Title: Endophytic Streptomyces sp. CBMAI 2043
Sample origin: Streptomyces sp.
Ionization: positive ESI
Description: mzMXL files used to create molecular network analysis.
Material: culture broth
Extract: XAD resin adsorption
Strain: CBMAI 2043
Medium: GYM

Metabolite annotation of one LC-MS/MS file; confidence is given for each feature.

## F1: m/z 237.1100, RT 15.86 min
57.0692 [100] (C4H9+)
111.0448 [60] (C6H7O2+)
125.0593 [28] (C7H9O2+)
121.0633 [25]
195.1068 [21]
181.0484 [20]
109.0287 [19] (C6H5O2+)
107.0487 [19] (C7H7O+)
69.0697 [18] (C5H9+)
107.0850 [17] (C8H11+)
55.0541 [17] (C4H7+)
154.9989 [15]
83.0487 [14] (C5H7O+)
125.0240 [13] (C6H5O3+)
175.0749 [10] (C11H11O2+)
110.9611 [9]
124.1201 [9]
79.0562 [8]
219.0984 [8]
207.0800 [8]
177.0919 [8] (C11H13O2+)
125.0956 [7] (C8H13O+)
Result: Ion formula C13H17O4+; adduct and structure open.

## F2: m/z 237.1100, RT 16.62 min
57.0701 [100] (C4H9+)
153.0556 [56] (C8H9O3+)
181.0499 [51] (C9H9O4+)
209.1184 [42] (C12H17O3+)
83.0488 [37] (C5H7O+)
97.0648 [36] (C6H9O+)
111.0451 [22] (C6H7O2+)
55.0168 [21]
126.0619 [17]
182.9831 [17]
191.1046 [17]
139.0865 [17]
71.0865 [16] (C5H11+)
58.0721 [16]
125.0598 [16] (C7H9O2+)
98.9819 [15]
135.0453 [14]
93.0710 [14]
151.0963 [13]
125.1085 [13]
97.1021 [12] (C7H13+)
121.1001 [12]
Result: Ion formula C13H17O4+; adduct and structure open.
Structure candidates for C13H16O4 [M+H]+, most likely first: 14% COc1cc2c(cc1OC)C(=O)CC(C)(C)O2; 86% none of these

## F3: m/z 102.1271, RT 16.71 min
74.0964 [100] (C4H12N+)
102.1288 [91] (C6H16N+ precursor)
58.0645 [78] (C3H8N+)
61.0396 [16]
79.0531 [12]
72.0806 [11] (C4H10N+)
60.0805 [7] (C3H10N+)
57.0443 [7]
59.0668 [3]
Result: C6H16N+; most likely C6H15N as [M+H]+. No structure assigned. Likely class: Organonitrogen compounds.
Structure candidates for C6H15N [M+H]+, most likely first: 46% Triethylamine, CCN(CC)CC; 54% none of these

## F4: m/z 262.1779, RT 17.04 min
262.1800 [100] (C16H24NO2+ precursor)
219.1756 [40] (C15H23O+)
223.2061 [12]
57.0698 [10] (C4H9+)
189.0914 [10] (C12H13O2+)
220.1782 [8]
58.0642 [5] (C3H8N+)
105.0702 [5] (C8H9+)
83.0490 [4] (C5H7O+)
69.0327 [4] (C4H5O+)
245.1550 [4] (C16H21O2+)
67.0534 [3] (C5H7+)
55.0541 [3] (C4H7+)
219.1258 [3]
97.0647 [3] (C6H9O+)
225.1512 [3]
163.1508 [2]
123.0913 [2]
167.1442 [2]
220.2001 [2]
79.0562 [2]
246.1541 [2]
Result: Ion formula C16H24NO2+; adduct and structure open.

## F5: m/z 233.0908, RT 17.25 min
215.0819 [100] (C12H11N2O2+)
187.0507 [67] (C10H7N2O2+)
216.0850 [16]
188.0538 [9]
57.0696 [4]
159.0553 [4] (C9H7N2O+)
233.0938 [3] (C12H13N2O3+ precursor)
104.0497 [2] (C7H6N+)
191.1057 [2]
Result: [M+H]+, C12H12N2O3, CCn1cc(C(=O)O)c(=O)c2ccc(C)nc21, nalidixic acid [level 2]. (Organoheterocyclic compounds / Diazanaphthalenes)

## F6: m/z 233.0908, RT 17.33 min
215.0817 [100] (C12H11N2O2+)
187.0507 [66] (C10H7N2O2+)
216.0853 [23]
188.0536 [8]
159.0544 [3] (C9H7N2O+)
233.0926 [3] (C12H13N2O3+ precursor)
205.0605 [2] (C10H9N2O3+)
Result: [M+H]+ of nalidixic acid (C12H12N2O3); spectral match. CCn1cc(C(=O)O)c(=O)c2ccc(C)nc21

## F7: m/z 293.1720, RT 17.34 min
293.1738 [100] (C17H25O4+ precursor)
57.0698 [92] (C4H9+)
181.0488 [58] (C9H9O4+)
237.1124 [57] (C13H17O4+)
209.1184 [48] (C12H17O3+)
111.0444 [30] (C6H7O2+)
210.1199 [24]
153.0547 [22] (C8H9O3+)
219.1009 [19] (C13H15O3+)
195.1015 [18] (C11H15O3+)
255.0728 [12]
71.0858 [12] (C5H11+)
83.0488 [11] (C5H7O+)
178.0939 [11]
182.0538 [11]
137.0949 [10]
252.2426 [9]
279.1568 [8]
275.1628 [8]
55.0541 [8] (C4H7+)
69.0327 [8] (C4H5O+)
214.9173 [7]
Result: Best formula C17H24O4 as [M+H]+; not identified further.

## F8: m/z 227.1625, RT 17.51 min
209.1543 [100] (C13H21O2+)
57.0700 [36] (C4H9+)
210.1569 [20]
153.0908 [20] (C9H13O2+)
125.0966 [8] (C8H13O+)
69.0698 [4] (C5H9+)
83.0492 [4] (C5H7O+)
83.0864 [3]
125.0590 [3]
99.9675 [3]
167.1049 [2]
147.1193 [2]
193.1264 [2]
Result: Ion formula C13H23O3+; adduct and structure open.

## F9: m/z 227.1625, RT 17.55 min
209.1545 [100] (C13H21O2+)
57.0698 [36] (C4H9+)
153.0911 [24] (C9H13O2+)
210.1567 [22]
83.0864 [12] (C6H11+)
154.0935 [8]
69.0701 [8] (C5H9+)
58.0720 [7]
125.0962 [7] (C8H13O+)
107.0881 [6]
59.0487 [4] (C3H7O+)
167.1057 [4]
133.0647 [3]
91.0545 [3]
145.1009 [3]
93.0676 [2]
181.1558 [2]
97.0612 [2]
154.0318 [2]
182.1610 [2]
Result: C13H23O3+; most likely C13H22O3 as [M+H]+. No structure assigned.

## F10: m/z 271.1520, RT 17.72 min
87.0441 [100] (C4H7O2+)
59.0488 [88] (C3H7O+)
69.0332 [82] (C4H5O+)
99.0809 [45] (C6H11O+)
81.0700 [32] (C6H9+)
71.0488 [19] (C4H7O+)
55.0539 [13] (C4H7+)
70.0370 [12]
83.0865 [11] (C6H11+)
82.0729 [9]
137.1309 [8]
69.0693 [8] (C5H9+)
57.0698 [7] (C4H9+)
60.0523 [7]
79.0533 [6]
95.0491 [6] (C6H7O+)
85.0643 [5] (C5H9O+)
83.0486 [5] (C5H7O+)
100.0844 [5]
88.0225 [4]
86.0681 [3]
117.0546 [3]
Result: Ion formula C14H23O5+; adduct and structure open.

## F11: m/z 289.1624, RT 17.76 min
99.0807 [100] (C6H11O+)
87.0442 [98] (C4H7O2+)
69.0329 [86] (C4H5O+)
81.0698 [60] (C6H9+)
251.2363 [54]
59.0484 [50] (C3H7O+)
237.1118 [37] (C13H17O4+)
71.0484 [36] (C4H7O+)
57.0701 [28] (C4H9+)
69.0701 [27] (C5H9+)
209.1180 [24] (C12H17O3+)
100.0829 [23]
153.0555 [17] (C8H9O3+)
95.0863 [17] (C7H11+)
70.0357 [16]
225.0747 [15]
55.0541 [15] (C4H7+)
219.1033 [13]
210.1325 [13]
181.0514 [12]
163.1109 [11] (C11H15O+)
188.9080 [11]
Result: C14H25O6+; most likely C14H24O6 as [M+H]+. No structure assigned.

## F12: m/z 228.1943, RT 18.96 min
95.0856 [100] (C7H11+)
109.1014 [56] (C8H13+)
81.0700 [42] (C6H9+)
67.0543 [37] (C5H7+)
55.0540 [36] (C4H7+)
83.0854 [30] (C6H11+)
97.1020 [23] (C7H13+)
96.0892 [16]
69.0696 [16] (C5H9+)
119.0851 [10] (C9H11+)
93.0709 [10] (C7H9+)
71.0510 [8]
82.0719 [8]
91.0546 [7] (C7H7+)
137.0984 [7]
94.0379 [6]
175.1476 [6] (C13H19+)
84.0887 [6]
121.1016 [5] (C9H13+)
68.0558 [5]
58.0642 [4] (C3H8N+)
56.0566 [4]
Result: Ion formula C13H26NO2+; adduct and structure open. Likely class: Fatty Acyls.

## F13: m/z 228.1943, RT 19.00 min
95.0863 [100] (C7H11+)
81.0698 [53] (C6H9+)
67.0539 [35] (C5H7+)
109.1012 [34] (C8H13+)
55.0540 [33] (C4H7+)
83.0856 [27] (C6H11+)
69.0697 [14] (C5H9+)
71.0856 [11] (C5H11+)
97.1015 [10] (C7H13+)
57.0701 [7] (C4H9+)
96.0885 [7]
110.1033 [7]
119.0825 [6]
57.0332 [6] (C3H5O+)
123.0802 [6] (C8H11O+)
123.1156 [5]
107.0849 [5] (C8H11+)
119.0319 [5]
71.0489 [4] (C4H7O+)
184.0887 [4]
105.0698 [4] (C8H9+)
93.0711 [4]
Result: Ion formula C13H26NO2+; adduct and structure open.

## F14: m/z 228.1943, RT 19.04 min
95.0856 [100] (C7H11+)
55.0539 [56] (C4H7+)
81.0696 [56] (C6H9+)
109.1015 [38] (C8H13+)
67.0544 [34] (C5H7+)
83.0862 [33] (C6H11+)
97.1003 [25] (C7H13+)
69.0697 [18] (C5H9+)
96.0897 [13]
57.0694 [11] (C4H9+)
85.0643 [10] (C5H9O+)
110.1065 [8]
133.1011 [8] (C10H13+)
57.0326 [8] (C3H5O+)
199.1532 [7]
93.0690 [7] (C7H9+)
79.0534 [7] (C6H7+)
134.1037 [7]
58.0747 [6]
91.0542 [6] (C7H7+)
175.1479 [5] (C13H19+)
123.1175 [5] (C9H15+)
Result: Ion formula C13H26NO2+; adduct and structure open.

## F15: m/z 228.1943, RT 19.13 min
95.0854 [100] (C7H11+)
109.1010 [66] (C8H13+)
93.0694 [63] (C7H9+)
55.0541 [56] (C4H7+)
81.0713 [50]
69.0713 [41]
97.1019 [38] (C7H13+)
96.0893 [31]
105.9640 [27]
84.0931 [26]
67.0547 [26] (C5H7+)
83.0864 [20] (C6H11+)
151.1478 [20] (C11H19+)
119.0859 [18] (C9H11+)
123.1173 [16] (C9H15+)
133.1007 [16] (C10H13+)
58.0651 [13] (C3H8N+)
125.0935 [12]
82.0746 [12]
149.1318 [10] (C11H17+)
57.0701 [10] (C4H9+)
160.1009 [9]
Result: Ion formula C13H26NO2+; adduct and structure open.
Structure candidates for C13H25NO2 [M+H]+, most likely first: 35% 13-aminotridec-8-enoic acid, NCCCCC=CCCCCCCC(=O)O; 65% none of these

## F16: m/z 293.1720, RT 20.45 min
293.1738 [100] (C17H25O4+ precursor)
57.0701 [56] (C4H9+)
209.1181 [51] (C12H17O3+)
237.1112 [36] (C13H17O4+)
181.0498 [30] (C9H9O4+)
195.1014 [26] (C11H15O3+)
191.1054 [21]
224.1656 [16]
111.0444 [15] (C6H7O2+)
101.0590 [12] (C5H9O2+)
85.1010 [12] (C6H13+)
77.0398 [11]
121.0648 [11] (C8H9O+)
125.0589 [10] (C7H9O2+)
135.1141 [9]
211.0284 [9]
96.0795 [9]
67.0532 [9]
177.0908 [9] (C11H13O2+)
153.0521 [8]
181.1217 [8] (C11H17O2+)
60.0430 [8]
Result: Ion formula C17H25O4+; adduct and structure open.

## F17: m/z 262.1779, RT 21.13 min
262.1804 [100] (C16H24NO2+ precursor)
57.0690 [16] (C4H9+)
58.0643 [10] (C3H8N+)
225.1519 [7] (C16H19N+•)
189.0921 [6]
223.2064 [5]
219.1301 [5]
245.1548 [5] (C16H21O2+)
153.1273 [5] (C10H17O+)
204.1046 [4]
122.0959 [4] (C8H12N+)
107.0861 [3] (C8H11+)
71.0860 [3] (C5H11+)
101.9487 [3]
72.0456 [3]
69.0684 [3]
224.2077 [2]
73.0644 [2] (C4H9O+)
83.0864 [2] (C6H11+)
219.0883 [2]
250.8760 [2]
121.1015 [2] (C9H13+)
Result: Ion formula C16H24NO2+; adduct and structure open.

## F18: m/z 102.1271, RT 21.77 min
102.1283 [100] (C6H16N+ precursor)
58.0649 [79] (C3H8N+)
74.0964 [77] (C4H12N+)
60.0804 [42] (C3H10N+)
77.0379 [30]
72.0802 [19] (C4H10N+)
75.0992 [14]
65.0395 [14]
60.0447 [12]
57.0441 [12]
57.0571 [10]
60.0888 [9]
59.0674 [7]
73.0825 [4]
51.0229 [3]
64.0160 [3]
Result: Ion formula C6H16N+; adduct and structure open.

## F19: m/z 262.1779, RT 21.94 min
262.1804 [100] (C16H24NO2+ precursor)
57.0695 [14] (C4H9+)
223.2050 [7]
245.1549 [6] (C16H21O2+)
58.0648 [6] (C3H8N+)
219.1236 [5]
125.0959 [5] (C8H13O+)
53.0388 [5] (C4H5+)
189.0901 [4] (C12H13O2+)
120.0882 [4]
225.1486 [4]
142.9765 [4]
247.1532 [3]
69.0696 [3] (C5H9+)
95.0834 [3]
57.0336 [3] (C3H5O+)
202.0862 [3]
83.0864 [3] (C6H11+)
81.0696 [2] (C6H9+)
147.1183 [2]
190.0929 [2]
135.1176 [2] (C10H15+)
Result: Ion formula C16H24NO2+; adduct and structure open.

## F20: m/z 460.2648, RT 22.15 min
119.0857 [100] (C9H11+)
135.0812 [33] (C9H11O+)
151.0733 [18]
419.2931 [12]
186.0824 [11]
352.1481 [11]
200.1375 [10]
201.9391 [10]
156.0765 [9]
111.0415 [9]
60.0538 [9]
401.0430 [9]
245.0759 [8]
139.0725 [8]
257.0480 [8]
421.2774 [8]
200.9037 [7]
381.1732 [6]
120.0879 [6]
384.1066 [6]
287.1908 [5]
329.1130 [5]
Result: Ion formula C26H38NO6+; adduct and structure open.

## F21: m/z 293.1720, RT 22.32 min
57.0694 [100] (C4H9+)
209.1179 [84] (C12H17O3+)
293.1747 [71] (C17H25O4+ precursor)
181.0497 [57] (C9H9O4+)
101.0234 [34] (C4H5O3+)
111.0428 [30]
237.1114 [29] (C13H17O4+)
213.0471 [29]
139.1124 [27] (C9H15O+)
221.1160 [26]
193.1222 [23] (C12H17O2+)
107.0848 [21] (C8H11+)
210.1212 [20]
276.1333 [20]
177.0931 [19]
163.0405 [18]
85.0293 [18] (C4H5O2+)
191.1046 [15]
182.0535 [13]
203.1047 [12]
153.0575 [11]
81.0696 [11] (C6H9+)
Result: Ion formula C17H25O4+; adduct and structure open.

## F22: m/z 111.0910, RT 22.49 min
70.0654 [100] (C4H8N+)
111.0913 [58] (C6H11N2+ precursor)
71.0659 [19]
55.0537 [14] (C4H7+)
95.0590 [9]
62.0224 [7]
57.0571 [5]
54.0332 [5] (C3H4N+)
82.0658 [4] (C5H8N+)
78.0348 [2]
Result: Ion formula C6H11N2+; adduct and structure open.

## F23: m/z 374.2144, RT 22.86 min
69.0331 [100] (C4H5O+)
99.0804 [51] (C6H11O+)
271.1546 [44] (C14H23O5+)
87.0439 [41] (C4H7O2+)
253.1441 [40] (C14H21O4+)
81.0699 [31] (C6H9+)
185.1177 [13] (C10H17O3+)
272.1566 [11]
59.0487 [10] (C3H7O+)
254.1469 [7]
339.1792 [7] (C18H27O6+)
83.0857 [6] (C6H11+)
70.0366 [6]
100.0844 [4]
117.0545 [3]
71.0492 [3]
82.0721 [3]
167.1059 [2]
97.0648 [2]
55.0537 [2]
121.1015 [2]
Result: C18H32NO7+; most likely C18H28O7 as [M+NH4]+. No structure assigned. Likely class: Carboxylic acids and derivatives.
Structure candidates for C18H28O7 [M+NH4]+, most likely first: 9% C=C(C)C(=O)OCC(CC)(COC(=O)C(=C)C)COC(=O)C(C)CO; 3% C=C(C)C(=O)OCC(CC)(COC(=O)C(=C)C)COC(=O)C(C)(C)O (in silico); 88% none of these

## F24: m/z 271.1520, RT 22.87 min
87.0439 [100] (C4H7O2+)
69.0330 [72] (C4H5O+)
59.0487 [53] (C3H7O+)
99.0807 [45] (C6H11O+)
81.0698 [31] (C6H9+)
71.0488 [13] (C4H7O+)
79.0539 [10] (C6H7+)
55.0540 [9] (C4H7+)
69.0698 [8] (C5H9+)
117.0542 [6] (C5H9O3+)
83.0855 [5] (C6H11+)
88.0479 [5]
100.0832 [4]
70.0360 [3]
82.0742 [3]
89.0472 [2]
72.0513 [2]
57.0335 [2]
61.0517 [2]
169.1230 [2]
Result: Ion formula C14H23O5+; adduct and structure open.
Structure candidates for C14H22O5 [M+H]+, most likely first: 11% C=C(C)C(=O)OCC(CC)(CO)COC(=O)C(=C)C; 89% none of these

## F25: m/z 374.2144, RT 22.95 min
69.0333 [100] (C4H5O+)
99.0807 [59] (C6H11O+)
271.1541 [51] (C14H23O5+)
253.1438 [43] (C14H21O4+)
81.0700 [29] (C6H9+)
87.0439 [27] (C4H7O2+)
59.0485 [11] (C3H7O+)
254.1474 [10]
185.1172 [10] (C10H17O3+)
272.1572 [9]
339.1815 [6] (C18H27O6+)
70.0367 [6]
167.1048 [5]
83.0852 [5] (C6H11+)
169.1218 [5] (C10H17O2+)
117.0537 [4] (C5H9O3+)
71.0485 [4]
273.1593 [3]
88.0469 [3]
100.0844 [3]
69.0696 [2]
335.3315 [2]
Result: C18H32NO7+; most likely C18H28O7 as [M+NH4]+. No structure assigned. Likely class: Carboxylic acids and derivatives.
Structure candidates for C18H28O7 [M+NH4]+, most likely first: 9% C=C(C)C(=O)OCC(CC)(COC(=O)C(=C)C)COC(=O)C(C)CO; 3% C=C(C)C(=O)OCC(CC)(COC(=O)C(=C)C)COC(=O)C(C)(C)O (in silico); 88% none of these
